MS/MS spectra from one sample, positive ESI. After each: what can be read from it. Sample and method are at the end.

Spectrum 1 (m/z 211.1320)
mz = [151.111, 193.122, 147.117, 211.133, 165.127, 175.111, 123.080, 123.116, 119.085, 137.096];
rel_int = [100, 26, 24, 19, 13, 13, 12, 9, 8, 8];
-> C12H18O3, [M+H]+: Jasmonic acid or an isomer (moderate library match). CCC=CCC1C(=O)CCC1CC(=O)O. Compound class: Lipids and lipid-like molecules > Fatty Acyls. Elutes at 3.4 min.
Peak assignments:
  119.085 C9H11+ (loss of C3H8O3)
  123.116 C9H15+ (loss of C3H4O3)
  147.117 C11H15+ (loss of CH2O2 + H2O)
  151.111 C10H15O+ (loss of C2H4O2)
  165.127 C11H17O+ (loss of CH2O2)
  175.111 C12H15O+ (loss of 2 H2O)
  193.122 C12H17O2+ (loss of H2O)
  211.133 C12H19O3+ (precursor)

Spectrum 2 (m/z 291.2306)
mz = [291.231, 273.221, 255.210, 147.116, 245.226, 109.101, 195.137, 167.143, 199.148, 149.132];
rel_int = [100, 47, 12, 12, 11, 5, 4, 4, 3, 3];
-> [M+H]+ of C19H30O2. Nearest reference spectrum Androsterone, CC12CCC3C(CCC4CC(O)CCC43C)C1CCC2=O; the fit is partial, so an isomer is as likely. Belongs to Lipids and lipid-like molecules / Steroids and steroid derivatives. Elutes at 15.8 min.
Peak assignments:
  109.101 C8H13+ (loss of C11H18O2)
  147.116 C11H15+ (loss of C8H16O2)
  149.132 C11H17+ (loss of C8H14O2)
  255.210 C19H27+ (loss of 2 H2O)
  273.221 C19H29O+ (loss of H2O)
  291.231 C19H31O2+ (precursor)

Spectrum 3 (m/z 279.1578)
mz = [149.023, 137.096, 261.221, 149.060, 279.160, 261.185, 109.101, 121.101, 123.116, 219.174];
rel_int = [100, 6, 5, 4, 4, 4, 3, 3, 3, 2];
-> Level 3: C16H22O4 | [M+H]+ | Dibutyl phthalate or isomer | CCCCOC(=O)c1ccccc1C(=O)OCCCC. Compound class: Benzenoids / Benzene and substituted derivatives. Elutes at 7.7 min.
Peak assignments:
  109.101 C8H13+ (loss of C8H10O4)
  121.101 C9H13+ (loss of C7H10O4)
  123.116 C9H15+ (loss of C7H8O4)
  137.096 C9H13O+ (loss of C7H10O3)
  149.023 C8H5O3+ (loss of C8H18O)
  279.160 C16H23O4+ (precursor)

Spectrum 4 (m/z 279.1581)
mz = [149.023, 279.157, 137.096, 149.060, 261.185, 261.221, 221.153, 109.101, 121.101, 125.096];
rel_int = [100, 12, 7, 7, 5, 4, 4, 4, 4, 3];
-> Tentative: Dibutyl phthalate (C16H22O4, [M+H]+), CCCCOC(=O)c1ccccc1C(=O)OCCCC, or a close isomer. Belongs to Benzene and substituted derivatives. Elutes at 6.7 min.
Peak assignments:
  109.101 C8H13+ (loss of C8H10O4)
  121.101 C9H13+ (loss of C7H10O4)
  125.096 C8H13O+ (loss of C8H10O3)
  137.096 C9H13O+ (loss of C7H10O3)
  149.023 C8H5O3+ (loss of C8H18O)
  279.157 C16H23O4+ (precursor)

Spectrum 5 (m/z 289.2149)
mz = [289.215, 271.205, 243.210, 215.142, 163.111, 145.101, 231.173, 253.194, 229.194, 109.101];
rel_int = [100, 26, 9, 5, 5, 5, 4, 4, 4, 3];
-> [M+H]+ of C19H28O2. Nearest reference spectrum androstanedione, C1CC(=O)C2(C)CCC3C(CCC4CC(=O)CCC43C)C12; the fit is partial, so an isomer is as likely. The isomer Normethandrone (CC1(O)CCC2C3CCC4=CC(=O)CCC4C3CCC21C) fits about as well. (Lipids and lipid-like molecules / Steroids and steroid derivatives). Elutes at 9.4 min.
Peak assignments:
  109.101 C8H13+ (loss of C11H16O2)
  145.101 C11H13+ (loss of C8H16O2)
  163.111 C11H15O+ (loss of C8H14O)
  215.142 C15H19O+ (loss of C4H10O)
  229.194 C17H25+ (loss of C2H4O2)
  231.173 C16H23O+ (loss of C3H6O)
  243.210 C18H27+ (loss of CH2O2)
  253.194 C19H25+ (loss of 2 H2O)
  271.205 C19H27O+ (loss of H2O)
  289.215 C19H29O2+ (precursor)

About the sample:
Organism: Homo sapiens
Instrument: LTQ Orbitrap Velos
Preparation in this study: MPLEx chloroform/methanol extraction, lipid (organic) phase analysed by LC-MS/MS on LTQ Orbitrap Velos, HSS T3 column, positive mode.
Run details: treatment: mock infection; method: lipidomics, positive mode, HSS T3 column, LTQ Orbitrap Velos; material: primary human microvascular endothelial cells; extract: MPLEx chloroform phase (lipids); time: 36 h
Project: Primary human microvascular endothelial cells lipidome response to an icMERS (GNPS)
